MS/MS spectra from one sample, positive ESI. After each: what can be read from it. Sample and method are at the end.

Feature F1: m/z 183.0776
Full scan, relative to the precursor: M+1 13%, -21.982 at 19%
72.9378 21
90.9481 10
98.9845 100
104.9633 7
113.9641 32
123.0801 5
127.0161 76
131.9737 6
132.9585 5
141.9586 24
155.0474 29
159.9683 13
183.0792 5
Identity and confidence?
[M+H]+ of C6H15O4P: Triethyl phosphate, CCOP(=O)(OCC)OCC. Class: Organic phosphoric acids and derivatives. Estimated probability 0.94. Retention 9.6 min. CE 30.
Chance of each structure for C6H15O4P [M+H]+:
0.94 Triethyl phosphate, CCOP(=O)(OCC)OCC
0.06 not listed

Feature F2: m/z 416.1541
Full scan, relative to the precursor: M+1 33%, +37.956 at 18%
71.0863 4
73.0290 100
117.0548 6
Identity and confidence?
Ion formula probably C18H26NO10+. Estimated probability 0.71. Retention 10.1 min. CE 30.

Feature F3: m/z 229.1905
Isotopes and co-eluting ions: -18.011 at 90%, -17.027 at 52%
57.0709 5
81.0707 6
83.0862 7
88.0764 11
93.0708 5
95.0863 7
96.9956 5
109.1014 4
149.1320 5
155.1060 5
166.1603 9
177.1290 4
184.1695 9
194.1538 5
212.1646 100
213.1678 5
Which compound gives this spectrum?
Ion C12H25N2O2+, likely [M+NH4]+ of C12H21NO2; structure open. Estimated probability 0.84. Retention 10.2 min. CE 30.

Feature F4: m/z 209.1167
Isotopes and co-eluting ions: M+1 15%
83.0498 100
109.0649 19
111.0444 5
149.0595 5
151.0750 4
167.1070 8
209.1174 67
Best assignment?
The ion is C12H17O3+. Estimated probability 0.99. Retention 10.3 min. CE 30.

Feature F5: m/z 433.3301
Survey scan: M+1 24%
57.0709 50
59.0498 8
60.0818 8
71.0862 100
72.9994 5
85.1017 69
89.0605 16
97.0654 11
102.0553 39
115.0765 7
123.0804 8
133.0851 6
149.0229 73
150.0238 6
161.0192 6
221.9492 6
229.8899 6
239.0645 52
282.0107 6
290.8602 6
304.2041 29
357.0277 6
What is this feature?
The ion is C27H45O4+. Estimated probability 1.00. Retention 11.9 min. CE 30.

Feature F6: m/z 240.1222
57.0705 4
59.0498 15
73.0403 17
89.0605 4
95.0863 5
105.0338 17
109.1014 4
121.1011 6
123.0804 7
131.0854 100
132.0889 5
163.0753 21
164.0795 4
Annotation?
Ion C12H18NO4+, likely [M+NH4]+ of C12H14O4; structure open. Estimated probability 0.96. Retention 11.9 min. CE 30.

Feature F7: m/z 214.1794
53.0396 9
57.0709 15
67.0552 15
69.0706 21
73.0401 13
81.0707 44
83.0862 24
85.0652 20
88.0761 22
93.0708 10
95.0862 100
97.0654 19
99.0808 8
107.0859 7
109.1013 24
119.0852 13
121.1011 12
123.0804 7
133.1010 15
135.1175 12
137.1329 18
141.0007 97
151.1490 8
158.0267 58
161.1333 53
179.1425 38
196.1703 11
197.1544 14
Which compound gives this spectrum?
The ion is C12H24NO2+. Estimated probability 1.00. Retention 12.0 min. CE 30.

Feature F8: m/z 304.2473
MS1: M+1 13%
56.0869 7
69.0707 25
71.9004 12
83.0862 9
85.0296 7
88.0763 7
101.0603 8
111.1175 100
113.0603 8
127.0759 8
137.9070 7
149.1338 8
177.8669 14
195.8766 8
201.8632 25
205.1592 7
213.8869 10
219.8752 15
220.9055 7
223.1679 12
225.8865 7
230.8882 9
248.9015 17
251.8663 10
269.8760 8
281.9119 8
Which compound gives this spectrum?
The ion is C16H34NO4+. Estimated probability 0.92. Retention 12.3 min. CE 30.
Chance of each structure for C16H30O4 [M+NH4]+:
0.30 2,2,4-Trimethyl-1,3-pentadienol diisobutyrate, CC(C)C(=O)OCC(C)(C)C(OC(=O)C(C)C)C(C)C
0.70 not listed

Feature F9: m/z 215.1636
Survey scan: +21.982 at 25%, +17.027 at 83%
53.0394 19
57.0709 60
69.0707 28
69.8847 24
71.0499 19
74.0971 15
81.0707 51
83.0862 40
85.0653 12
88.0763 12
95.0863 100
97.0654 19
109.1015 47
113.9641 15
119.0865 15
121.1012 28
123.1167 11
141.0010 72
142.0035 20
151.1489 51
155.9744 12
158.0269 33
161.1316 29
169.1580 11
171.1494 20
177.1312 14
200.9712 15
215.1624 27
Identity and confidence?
Ion C12H23O3+, likely [M+H]+ of C12H22O3; structure open. Estimated probability 0.98. Retention 12.9 min. CE 30.

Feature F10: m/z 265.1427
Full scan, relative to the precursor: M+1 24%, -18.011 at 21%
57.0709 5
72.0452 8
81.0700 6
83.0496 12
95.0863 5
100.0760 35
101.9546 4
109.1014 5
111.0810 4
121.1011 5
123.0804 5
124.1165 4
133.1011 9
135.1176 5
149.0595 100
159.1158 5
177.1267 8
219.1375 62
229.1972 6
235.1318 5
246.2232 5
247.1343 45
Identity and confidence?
Ion C15H21O4+, likely [M+H]+ of C15H20O4; structure open. Estimated probability 0.94. Retention 13.0 min. CE 30.

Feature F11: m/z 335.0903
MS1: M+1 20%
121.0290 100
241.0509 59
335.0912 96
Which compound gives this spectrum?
Ion formula probably C20H15O5+. Estimated probability 0.84. Retention 13.2 min. CE 30.

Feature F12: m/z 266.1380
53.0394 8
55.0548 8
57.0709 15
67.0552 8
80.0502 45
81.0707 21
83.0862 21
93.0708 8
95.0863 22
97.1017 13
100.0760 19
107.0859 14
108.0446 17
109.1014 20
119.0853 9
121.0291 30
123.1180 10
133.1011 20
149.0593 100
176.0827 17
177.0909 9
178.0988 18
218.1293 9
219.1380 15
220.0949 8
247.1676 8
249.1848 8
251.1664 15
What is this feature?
The ion is C14H20NO4+. Estimated probability 0.98. Retention 13.3 min. CE 30.

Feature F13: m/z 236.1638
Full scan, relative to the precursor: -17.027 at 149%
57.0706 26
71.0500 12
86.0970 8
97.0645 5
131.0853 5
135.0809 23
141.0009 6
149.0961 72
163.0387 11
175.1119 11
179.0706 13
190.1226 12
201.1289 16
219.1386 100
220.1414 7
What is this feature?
Ion C14H22NO2+, likely [M+NH4]+ of C14H18O2; structure open. Estimated probability 0.95. Retention 13.5 min. CE 30.

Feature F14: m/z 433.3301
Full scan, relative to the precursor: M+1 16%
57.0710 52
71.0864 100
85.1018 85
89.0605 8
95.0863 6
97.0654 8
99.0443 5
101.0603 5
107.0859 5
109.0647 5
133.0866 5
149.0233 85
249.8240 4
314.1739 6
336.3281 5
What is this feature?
The ion is C27H45O4+. Class: Benzene and substituted derivatives. Estimated probability 1.00. Retention 13.6 min. CE 30.

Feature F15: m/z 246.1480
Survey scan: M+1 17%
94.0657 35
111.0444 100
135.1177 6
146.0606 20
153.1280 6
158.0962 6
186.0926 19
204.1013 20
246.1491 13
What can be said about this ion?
The ion is C15H20NO2+. Estimated probability 1.00. Retention 13.7 min. CE 30.

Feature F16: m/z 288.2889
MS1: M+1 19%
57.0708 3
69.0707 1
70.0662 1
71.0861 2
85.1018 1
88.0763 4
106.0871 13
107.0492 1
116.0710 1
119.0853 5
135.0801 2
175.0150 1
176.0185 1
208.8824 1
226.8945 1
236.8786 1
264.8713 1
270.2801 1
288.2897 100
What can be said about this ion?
The ion is C17H38NO2+. Estimated probability 0.95. Retention 14.2 min. CE 30.

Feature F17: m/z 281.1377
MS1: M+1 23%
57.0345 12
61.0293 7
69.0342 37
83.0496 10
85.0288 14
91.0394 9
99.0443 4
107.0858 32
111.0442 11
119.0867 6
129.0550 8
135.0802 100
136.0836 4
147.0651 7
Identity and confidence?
The ion is C15H21O5+. Estimated probability 1.00. Retention 14.2 min. CE 30.
Chance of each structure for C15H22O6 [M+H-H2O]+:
0.27 Cc1ccc(C2OC(CO)C(O)C(C(O)CO)O2)cc1C
0.09 Cc1ccc(C2OCC(O)C(C(O)C(O)CO)O2)cc1C
0.07 Cc1ccc(C2OCC(O)C(C(O)C(O)CO)O2)c(C)c1
0.57 not listed

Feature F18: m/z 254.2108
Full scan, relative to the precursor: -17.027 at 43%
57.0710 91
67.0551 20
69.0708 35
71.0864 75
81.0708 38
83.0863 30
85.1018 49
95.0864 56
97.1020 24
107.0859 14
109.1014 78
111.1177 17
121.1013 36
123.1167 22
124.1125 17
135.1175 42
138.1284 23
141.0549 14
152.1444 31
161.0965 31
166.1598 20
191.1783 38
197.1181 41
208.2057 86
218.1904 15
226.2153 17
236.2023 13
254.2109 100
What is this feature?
The ion is C15H28NO2+. Estimated probability 0.98. Retention 14.4 min. CE 30.

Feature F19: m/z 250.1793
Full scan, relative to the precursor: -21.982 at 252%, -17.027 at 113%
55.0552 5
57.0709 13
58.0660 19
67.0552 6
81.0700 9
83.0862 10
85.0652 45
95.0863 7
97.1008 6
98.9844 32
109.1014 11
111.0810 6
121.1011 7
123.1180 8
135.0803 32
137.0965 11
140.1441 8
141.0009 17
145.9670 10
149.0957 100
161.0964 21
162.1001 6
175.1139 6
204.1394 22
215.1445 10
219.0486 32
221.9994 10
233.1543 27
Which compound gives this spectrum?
The ion is C15H24NO2+. Estimated probability 0.93. Retention 14.5 min. CE 30.

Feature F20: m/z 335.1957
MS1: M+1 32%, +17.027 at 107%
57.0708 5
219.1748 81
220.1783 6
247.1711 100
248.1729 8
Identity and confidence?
Level 4: C18H26N2O4 | [M+H]+. Retention 14.8 min. CE 30.

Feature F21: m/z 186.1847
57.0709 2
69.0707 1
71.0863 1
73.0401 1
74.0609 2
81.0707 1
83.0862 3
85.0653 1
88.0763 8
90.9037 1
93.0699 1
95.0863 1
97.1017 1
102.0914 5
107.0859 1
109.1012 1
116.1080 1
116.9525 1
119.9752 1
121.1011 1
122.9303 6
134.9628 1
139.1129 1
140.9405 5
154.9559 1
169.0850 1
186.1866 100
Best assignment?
Ion C11H24NO+, likely [M+H]+ of C11H23NO; structure open. Estimated probability 0.97. Retention 15.0 min. CE 30.
Chance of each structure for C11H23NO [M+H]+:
0.48 undecanamide, CCCCCCCCCCC(N)=O
0.52 not listed

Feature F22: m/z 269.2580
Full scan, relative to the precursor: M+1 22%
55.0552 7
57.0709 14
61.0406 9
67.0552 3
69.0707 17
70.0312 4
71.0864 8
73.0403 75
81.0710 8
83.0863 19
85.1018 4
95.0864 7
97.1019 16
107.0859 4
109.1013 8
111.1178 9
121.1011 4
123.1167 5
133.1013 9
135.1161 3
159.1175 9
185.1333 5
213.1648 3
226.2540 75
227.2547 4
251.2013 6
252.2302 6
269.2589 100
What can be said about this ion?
Ion C16H33N2O+, likely [M+H]+ of C16H32N2O; structure open. Estimated probability 0.77. Retention 15.2 min. CE 30.

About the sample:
Organism: Homo sapiens
MS platform: Agilent 6545 QTOF
Material: breast cancer cells
Genotype: control (empty vector)
Extract: 80% methanol
Strain: MDA-MB-231
Sample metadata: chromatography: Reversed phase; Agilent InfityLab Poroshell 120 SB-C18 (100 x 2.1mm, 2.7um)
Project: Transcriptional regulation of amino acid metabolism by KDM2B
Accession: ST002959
